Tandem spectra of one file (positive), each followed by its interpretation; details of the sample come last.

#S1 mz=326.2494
'145.058' '2.7'
'159.069' '23.9'
'160.074' '5.6'
'162.055' '2.5'
'172.076' '36.2' C11H10NO+
'173.080' '7.5'
'183.072' '2.1'
'184.076' '9.7' C12H10NO+
'185.086' '4.3'
'186.095' '2.6'
'198.092' '17.5' C13H12NO+
'199.097' '7.7'
'200.104' '5.3'
'212.105' '3.4' C14H14NO+
'224.109' '2.7'
'242.159' '2.7'
'324.233' '34.5'
'326.247' '100.0' C22H32NO+ (precursor)
Identity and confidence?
C22H32NO+; most likely C22H31NO as [M+H]+. No structure assigned. Class: Quinolines and derivatives. Observed at 316 s.
Structure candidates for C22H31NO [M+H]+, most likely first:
  2-[(E)-tridec-4-enyl]-1H-quinolin-4-one, CCCCCCCCC=CCCCc1cc(=O)c2ccccc2[nH]1, p=30%
  other, p=70%

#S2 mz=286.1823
'118.070' '3.0'
'132.050' '3.0'
'146.064' '7.0'
'147.069' '8.5'
'159.072' '4.1'
'172.072' '7.4'
'174.054' '7.4' C10H8NO2+
'175.062' '42.3'
'176.071' '11.6' C10H10NO2+
'184.073' '3.6'
'186.054' '53.2' C11H8NO2+
'187.057' '6.7'
'188.069' '22.5' C11H10NO2+ (loss of C7H14)
'189.077' '10.1'
'200.070' '6.9' C12H10NO2+ (loss of C6H14)
'201.078' '7.8'
'202.082' '6.3'
'286.180' '100.0' C18H24NO2+ (precursor)
Which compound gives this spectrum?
C18H24NO2+; most likely C18H23NO2 as [M+H]+. No structure assigned. Class: Quinolines and derivatives. Observed at 432 s.
Structure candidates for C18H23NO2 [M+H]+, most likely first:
  1-hydroxy-2-(non-1-en-1-yl)quinolin-4-one, CCCCCCCC=Cc1cc(=O)c2ccccc2n1O, p=30%
  CCCCCCCC=Cc1[nH]c2ccccc2c(=O)c1O (in silico), p=12%
  other, p=58%

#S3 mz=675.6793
'111.112' '4.6'
'142.121' '3.3'
'149.134' '3.1'
'156.138' '4.1' C9H18NO+
'198.189' '5.9'
'207.211' '4.9' C15H27+
'212.200' '4.6' C13H26NO+
'226.219' '6.3' C14H28NO+
'240.233' '4.7' C15H30NO+
'265.250' '3.6'
'268.269' '4.4'
'282.281' '4.0' C18H36NO+
'303.307' '21.4' C22H39+
'304.307' '5.1'
'321.317' '21.9' C22H41O+
'322.315' '8.7'
'338.343' '100.0' C22H44NO+
'339.346' '17.9'
What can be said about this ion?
The ion is C44H87N2O2+. Class: Fatty Acyls. Observed at 433 s.

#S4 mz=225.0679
'153.048' '5.3'
'170.063' '4.7'
'171.053' '6.6' C10H7N2O+ (loss of C3H2O)
'179.060' '100.0' C12H7N2+ (loss of CH2O2)
'180.062' '16.5'
'197.070' '13.8' C12H9N2O+ (loss of CO)
'207.057' '34.5' C13H7N2O+ (loss of H2O)
'208.058' '7.3'
'225.067' '14.9' C13H9N2O2+ (precursor)
Identity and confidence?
[M+H]+ of C13H8N2O2: phenazine-1-carboxylic acid, O=C(O)c1cccc2nc3ccccc3nc12. Class: Diazanaphthalenes. Observed at 205 s.
Structure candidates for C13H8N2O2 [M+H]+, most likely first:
  phenazine-1-carboxylic acid, O=C(O)c1cccc2nc3ccccc3nc12, p=94%
  other, p=6%

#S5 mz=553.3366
'85.025' '6.5' C2H6NaO2+
'169.046' '8.2' C6H10NaO4+
'187.055' '13.3'
'203.026' '8.5'
'203.096' '5.6'
'211.131' '53.7'
'219.136' '5.9'
'245.109' '7.1'
'263.049' '7.2'
'269.105' '6.4' C13H17O6+
'287.118' '11.1'
'305.133' '6.5' C15H22NaO5+
'357.186' '60.4' C16H30NaO7+
'358.189' '6.0'
'407.272' '57.7'
'408.276' '19.8'
'409.288' '13.1' C22H42NaO5+
'553.332' '100.0' C28H50NaO9+ (precursor)
Which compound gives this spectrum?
C28H50NaO9+; most likely C28H50O9 as [M+Na]+. No structure assigned. Class: Fatty Acyls. Observed at 336 s.
Structure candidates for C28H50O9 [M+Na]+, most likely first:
  CCCCCCC=CCC(CC(=O)OC(CCCCCCC)CC(=O)O)OC1OC(C)C(O)C(O)C1O, p=12%
  CCCCCCCC=CC(CC(=O)O)OC(=O)CC(CCCCCCC)OC1OC(C)C(O)C(O)C1O (in silico), p=11%
  other, p=77%

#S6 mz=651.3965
'83.049' '3.0'
'85.024' '9.5'
'129.052' '5.9'
'135.116' '26.3' C10H15+
'147.067' '3.2'
'153.128' '100.0' C10H17O+
'154.131' '7.0'
'171.067' '4.0'
'171.138' '88.9' C10H19O2+
'172.139' '3.7'
'189.145' '8.2'
'201.077' '4.5' C9H13O5+
'239.093' '6.1' C12H15O5+
'257.101' '5.4' C12H17O6+
'275.114' '4.2' C12H19O7+
'293.126' '11.1' C12H21O8+
Annotation?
The ion is C32H59O13+. Class: Fatty Acyls. Observed at 296 s.

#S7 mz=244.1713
'130.067' '2.8'
'145.054' '2.5'
'158.063' '3.9'
'159.067' '67.1'
'160.071' '10.6'
'172.076' '21.6' C11H10NO+ (loss of C5H12)
'173.079' '6.9'
'184.075' '16.7'
'185.083' '9.1'
'186.084' '4.5'
'242.153' '12.7'
'244.171' '100.0' C16H22NO+ (precursor)
Which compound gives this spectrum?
[M+H]+ of C16H21NO: HHQ, CCCCCCCc1cc(=O)c2ccccc2[nH]1. Class: Quinolines and derivatives. Observed at 234 s.
Structure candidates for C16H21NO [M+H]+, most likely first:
  HHQ, CCCCCCCc1cc(=O)c2ccccc2[nH]1, p=95%
  other, p=5%

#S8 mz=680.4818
'200.165' '8.1'
'270.728' '8.4'
'327.068' '9.9'
'383.142' '33.0' C22H24O4P+
'384.137' '11.1' C21H23NO4P+
'386.151' '8.1' C21H25NO4P+
'439.205' '38.7' C26H32O4P+
'440.212' '13.2'
'441.192' '9.6'
'495.260' '93.4' C30H40O4P+
'496.269' '11.4'
'497.260' '8.4'
'551.324' '100.0' C34H48O4P+
'552.335' '30.6'
'607.386' '72.4' C38H56O4P+ (loss of C4H11N)
'608.386' '24.3' C37H55NO4P+ (loss of C5H12)
'631.404' '9.3'
'663.448' '25.8' C42H64O4P+ (loss of NH3)
Annotation?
The ion is C42H67NO4P+. Class: Organic phosphoric acids and derivatives. Observed at 449 s.

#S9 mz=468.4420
'102.091' '8.2' C5H12NO+
'109.098' '8.0'
'128.110' '8.2'
'135.115' '9.1'
'273.157' '5.5'
'307.014' '5.2'
'311.294' '51.9' C20H39O2+
'312.306' '35.4'
'313.300' '5.2'
'328.323' '6.3' C20H42NO2+
'329.340' '6.9' C21H45O2+
'345.971' '11.8'
'368.347' '100.0'
'369.372' '10.7' C24H49O2+ (loss of C5H9NO)
'410.343' '7.4'
'457.161' '5.2'
'468.447' '17.9'
Which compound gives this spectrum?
The ion is C29H58NO3+. Class: Fatty Acyls. Observed at 364 s.

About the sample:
Species: Pseudomonas aeruginosa
Instrument: microTOF LC
Extract: ethyl acetate/methanol
Genotype: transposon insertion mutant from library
Strain: PA14
Dataset: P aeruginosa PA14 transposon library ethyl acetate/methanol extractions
